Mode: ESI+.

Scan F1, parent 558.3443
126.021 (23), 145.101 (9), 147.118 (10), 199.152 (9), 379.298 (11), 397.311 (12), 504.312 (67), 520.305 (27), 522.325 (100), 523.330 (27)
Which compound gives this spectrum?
C29H52NO7S+; most likely C29H51NO7S as [M+H]+. No structure assigned. Retention time: 367 s.
Fragment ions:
- 147.118 = C11H15+
- 199.152 = C12H23S+
- 397.311 = C27H41O2+
- 522.325 = C29H48NO5S+ (2 H2O lost)

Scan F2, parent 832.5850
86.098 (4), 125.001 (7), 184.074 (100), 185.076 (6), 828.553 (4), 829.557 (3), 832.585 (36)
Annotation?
Fragments are those of a phosphatidylcholine. Mass fits PC 40:7, C48H82NO8P, as [M+H]+. Retention time: 716 s.
Fragment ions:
- 125.001 = C2H6O4P+
- 184.074 = C5H15NO4P+
- 832.585 = precursor

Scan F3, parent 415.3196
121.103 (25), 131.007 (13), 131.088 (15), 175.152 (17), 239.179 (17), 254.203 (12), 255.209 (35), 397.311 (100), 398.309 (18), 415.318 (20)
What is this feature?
The ion is C27H43O3+. Likely class: Steroids and steroid derivatives. Retention time: 418 s.
Fragment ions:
- 121.103 = C9H13+
- 239.179 = C18H23+
- 254.203 = C19H26+•
- 397.311 = C27H41O2+ (H2O lost)
- 415.318 = precursor

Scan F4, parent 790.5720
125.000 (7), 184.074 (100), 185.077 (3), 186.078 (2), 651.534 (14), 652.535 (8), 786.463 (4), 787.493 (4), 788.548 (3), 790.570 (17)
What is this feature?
Lipid: PC O-38:7 (C46H80NO7P, [M+H]+). Retention time: 757 s.
Fragment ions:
- 125.000 = C2H6O4P+
- 184.074 = C5H15NO4P+
- 790.570 = precursor

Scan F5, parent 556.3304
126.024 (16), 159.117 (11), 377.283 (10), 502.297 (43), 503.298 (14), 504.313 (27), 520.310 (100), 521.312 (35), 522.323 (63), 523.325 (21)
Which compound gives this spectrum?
The ion is C29H50NO7S+. Retention time: 363 s.
Fragment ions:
- 159.117 = C12H15+
- 502.297 = C26H46O7S+•
- 520.310 = C29H46NO5S+ (2 H2O lost)

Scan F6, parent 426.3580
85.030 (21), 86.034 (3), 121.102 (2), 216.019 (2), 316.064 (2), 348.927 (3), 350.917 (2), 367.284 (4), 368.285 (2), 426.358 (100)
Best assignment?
The ion is C25H48NO4+. Retention time: 545 s.
Fragment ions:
- 85.030 = C4H5O2+
- 121.102 = C9H13+
- 367.284 = C22H39O4+ (C3H9N lost)
- 426.358 = precursor

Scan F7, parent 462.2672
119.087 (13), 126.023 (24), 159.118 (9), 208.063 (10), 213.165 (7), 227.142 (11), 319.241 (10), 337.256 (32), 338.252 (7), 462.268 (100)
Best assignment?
Tentative composition C26H40NO4S+. Retention time: 343 s.
Fragment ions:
- 119.087 = C9H11+
- 126.023 = C2H8NO3S+
- 159.118 = C12H15+
- 213.165 = C16H21+
- 319.241 = C24H31+
- 337.256 = C21H37OS+
- 462.268 = precursor

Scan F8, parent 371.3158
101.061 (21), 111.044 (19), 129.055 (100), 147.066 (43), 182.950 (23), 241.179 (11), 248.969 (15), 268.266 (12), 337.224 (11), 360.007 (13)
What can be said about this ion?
The ion is C22H43O4+. Retention time: 465 s.
Fragment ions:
- 101.061 = C5H9O2+
- 111.044 = C6H7O2+
- 129.055 = C6H9O3+
- 147.066 = C6H11O4+

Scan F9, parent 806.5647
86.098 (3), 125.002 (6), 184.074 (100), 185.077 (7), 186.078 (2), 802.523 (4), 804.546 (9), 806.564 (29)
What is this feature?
Lipid: PC 38:6 (C46H80NO8P, [M+H]+). Sum composition; the individual chains are not resolved. Retention time: 644 s.
Fragment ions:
- 184.074 = C5H15NO4P+
- 806.564 = precursor

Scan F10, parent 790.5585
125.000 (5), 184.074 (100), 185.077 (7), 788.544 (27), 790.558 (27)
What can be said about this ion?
C42H81NO10P+; most likely C42H80NO10P as [M+H]+. No structure assigned. Retention time: 669 s.
Fragment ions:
- 125.000 = C2H6O4P+
- 184.074 = C5H15NO4P+
- 790.558 = precursor

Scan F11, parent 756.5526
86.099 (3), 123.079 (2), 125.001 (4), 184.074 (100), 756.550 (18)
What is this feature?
Fragments are those of a phosphatidylcholine. Mass fits PC 34:3, C42H78NO8P, as [M+H]+. Sum composition; the individual chains are not resolved. Retention time: 644 s.
Fragment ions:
- 125.001 = C2H6O4P+
- 184.074 = C5H15NO4P+
- 756.550 = precursor

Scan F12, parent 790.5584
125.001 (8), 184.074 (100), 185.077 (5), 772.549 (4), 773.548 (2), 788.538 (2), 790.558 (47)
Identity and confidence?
C42H81NO10P+; most likely C42H80NO10P as [M+H]+. No structure assigned. Retention time: 639 s.
Fragment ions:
- 125.001 = C2H6O4P+
- 184.074 = C5H15NO4P+
- 772.549 = C42H79NO9P+ (H2O lost)
- 790.558 = precursor

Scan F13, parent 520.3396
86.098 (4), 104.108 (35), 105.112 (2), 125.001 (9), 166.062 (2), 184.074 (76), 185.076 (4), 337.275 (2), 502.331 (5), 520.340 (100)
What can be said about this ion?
Level 3: LPC 18:2 | C26H50NO7P | [M+H]+. Retention time: 487 s.
Fragment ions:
- 104.108 = C5H14NO+
- 125.001 = C2H6O4P+
- 184.074 = C5H15NO4P+
- 502.331 = C26H49NO6P+ (H2O lost)
- 520.340 = precursor

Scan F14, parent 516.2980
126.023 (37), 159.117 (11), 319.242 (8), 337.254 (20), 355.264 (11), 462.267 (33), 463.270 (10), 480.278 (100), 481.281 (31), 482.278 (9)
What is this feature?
[M+H]+ of C26H45NO7S. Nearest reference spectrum taurohyocholic acid, C(C)(CCC(=O)NCCS(=O)(=O)O)C1CCC2C3C(O)C(O)C4CC(O)CCC4(C)C3CCC12C; the fit is partial, so an isomer is as likely. Retention time: 307 s.
Fragment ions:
- 126.023 = C2H8NO3S+
- 159.117 = C12H15+
- 319.242 = C24H31+
- 337.254 = C24H33O+
- 355.264 = C24H35O2+
- 462.267 = C26H40NO4S+ (3 H2O lost)
- 480.278 = C26H42NO5S+ (2 H2O lost)

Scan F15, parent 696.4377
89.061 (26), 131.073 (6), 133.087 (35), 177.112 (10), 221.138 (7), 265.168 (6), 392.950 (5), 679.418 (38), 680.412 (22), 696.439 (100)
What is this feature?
The ion is C30H66NO16+. Retention time: 275 s.
Fragment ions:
- 89.061 = C4H9O2+
- 133.087 = C6H13O3+
- 221.138 = C10H21O5+
- 265.168 = C15H23NO3+•
- 679.418 = C30H63O16+ (NH3 lost)
- 680.412 = C29H62NO16+ (CH4 lost)
- 696.439 = precursor

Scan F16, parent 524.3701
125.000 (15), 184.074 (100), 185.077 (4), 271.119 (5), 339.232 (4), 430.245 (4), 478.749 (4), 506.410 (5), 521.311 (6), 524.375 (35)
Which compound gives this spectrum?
The ion is C26H55NO7P+. Retention time: 544 s.
Fragment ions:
- 125.000 = C2H6O4P+
- 184.074 = C5H15NO4P+
- 339.232 = C16H36O5P+
- 524.375 = precursor

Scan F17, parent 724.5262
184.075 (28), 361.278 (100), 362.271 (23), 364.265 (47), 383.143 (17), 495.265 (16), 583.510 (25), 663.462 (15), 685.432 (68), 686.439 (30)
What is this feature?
The ion is C41H75NO7P+. Likely class: Glycerophospholipids. Retention time: 706 s.
Fragment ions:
- 184.075 = C5H15NO4P+
- 362.271 = C22H36NO3+
- 583.510 = C39H67O3+
- 663.462 = C38H66NO6P+•

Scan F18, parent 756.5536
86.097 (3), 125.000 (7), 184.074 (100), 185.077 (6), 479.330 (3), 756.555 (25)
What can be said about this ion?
Fragments are those of a phosphatidylcholine. Mass fits PC 34:3, C42H78NO8P, as [M+H]+. Sum composition; the individual chains are not resolved. Retention time: 679 s.
Fragment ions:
- 125.000 = C2H6O4P+
- 184.074 = C5H15NO4P+
- 756.555 = precursor

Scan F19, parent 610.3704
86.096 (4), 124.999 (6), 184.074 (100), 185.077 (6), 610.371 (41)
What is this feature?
The ion is C29H57NO10P+. Likely class: Glycerophospholipids. Retention time: 517 s.
Fragment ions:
- 184.074 = C5H15NO4P+
- 610.371 = precursor

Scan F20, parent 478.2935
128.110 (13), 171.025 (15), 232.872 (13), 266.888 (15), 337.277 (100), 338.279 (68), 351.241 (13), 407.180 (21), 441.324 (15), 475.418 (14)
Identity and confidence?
Level 3: LPE 18:2 | C23H44NO7P | [M+H]+. Retention time: 477 s.
Fragment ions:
- 337.277 = C21H37O3+

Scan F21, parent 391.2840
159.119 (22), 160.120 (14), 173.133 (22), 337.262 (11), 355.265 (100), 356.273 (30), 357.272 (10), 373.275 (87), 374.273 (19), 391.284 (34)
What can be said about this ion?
The ion is C24H39O4+. Retention time: 383 s.
Fragment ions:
- 173.133 = C13H17+
- 355.265 = C24H35O2+ (2 H2O lost)
- 356.273 = C24H36O2+•
- 373.275 = C24H37O3+ (H2O lost)
- 391.284 = precursor

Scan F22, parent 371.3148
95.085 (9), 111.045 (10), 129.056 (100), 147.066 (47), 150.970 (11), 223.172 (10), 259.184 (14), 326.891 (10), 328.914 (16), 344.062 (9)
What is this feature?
The ion is C22H43O4+. Retention time: 873 s.
Fragment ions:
- 95.085 = C7H11+
- 111.045 = C6H7O2+
- 129.056 = C6H9O3+
- 147.066 = C6H11O4+

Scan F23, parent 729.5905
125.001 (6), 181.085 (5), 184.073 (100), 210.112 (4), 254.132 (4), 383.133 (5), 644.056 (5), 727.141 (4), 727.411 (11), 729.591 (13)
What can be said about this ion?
Lipid: SM 36:2;O2 (C41H81N2O6P, [M+H]+). Only the total of carbons and double bonds is known. Retention time: 664 s.
Fragment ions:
- 125.001 = C2H6O4P+
- 729.591 = precursor

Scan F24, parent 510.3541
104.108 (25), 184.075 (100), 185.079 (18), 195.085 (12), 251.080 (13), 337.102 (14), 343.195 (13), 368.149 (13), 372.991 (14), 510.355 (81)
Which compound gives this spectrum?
Lipid: LPC 17:0 (C25H52NO7P, [M+H]+). Branching and the place of the chain on the backbone are not determined. Retention time: 527 s.
Fragment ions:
- 104.108 = C5H14NO+
- 184.075 = C5H15NO4P+
- 510.355 = precursor

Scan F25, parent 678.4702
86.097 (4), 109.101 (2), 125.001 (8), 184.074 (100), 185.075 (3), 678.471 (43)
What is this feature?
The ion is C35H69NO9P+. Retention time: 628 s.
Fragment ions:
- 86.097 = C5H12N+
- 125.001 = C2H6O4P+
- 184.074 = C5H15NO4P+
- 678.471 = precursor

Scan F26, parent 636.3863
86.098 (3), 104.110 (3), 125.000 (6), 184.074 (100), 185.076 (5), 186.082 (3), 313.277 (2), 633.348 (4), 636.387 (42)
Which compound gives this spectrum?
The ion is C31H59NO10P+. Retention time: 518 s.
Fragment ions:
- 125.000 = C2H6O4P+
- 184.074 = C5H15NO4P+
- 636.387 = precursor

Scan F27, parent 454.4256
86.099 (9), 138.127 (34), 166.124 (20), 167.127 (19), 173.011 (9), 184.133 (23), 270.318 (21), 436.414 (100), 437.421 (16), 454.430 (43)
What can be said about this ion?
The ion is C28H56NO3+. Retention time: 717 s.
Structure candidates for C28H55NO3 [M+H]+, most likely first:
- 4% 4-(didodecylamino)-4-oxobutanoic acid, CCCCCCCCCCCCN(CCCCCCCCCCCC)C(=O)CCC(=O)O
- 4% 10-(octadecylamino)-10-oxodecanoic acid, CCCCCCCCCCCCCCCCCCNC(=O)CCCCCCCCC(=O)O
- 92% something else
Fragment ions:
- 166.124 = C10H16NO+
- 184.133 = C10H18NO2+
- 270.318 = C18H40N+
- 436.414 = C28H54NO2+ (H2O lost)
- 454.430 = precursor

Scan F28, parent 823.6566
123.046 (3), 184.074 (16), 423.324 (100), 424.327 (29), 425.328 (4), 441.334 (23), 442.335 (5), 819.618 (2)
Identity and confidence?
The ion is C54H88NaO4+. Retention time: 691 s.
Fragment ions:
- 184.074 = C9H12O4+•
- 423.324 = C27H44NaO2+
- 441.334 = C27H46NaO3+

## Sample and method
Organism or sample type: Mus musculus
Acquired on: maXis 4G
Dose: 10x dilution
Setting: germ-free
Material: portal vein blood plasma
Extract: methanol
Project: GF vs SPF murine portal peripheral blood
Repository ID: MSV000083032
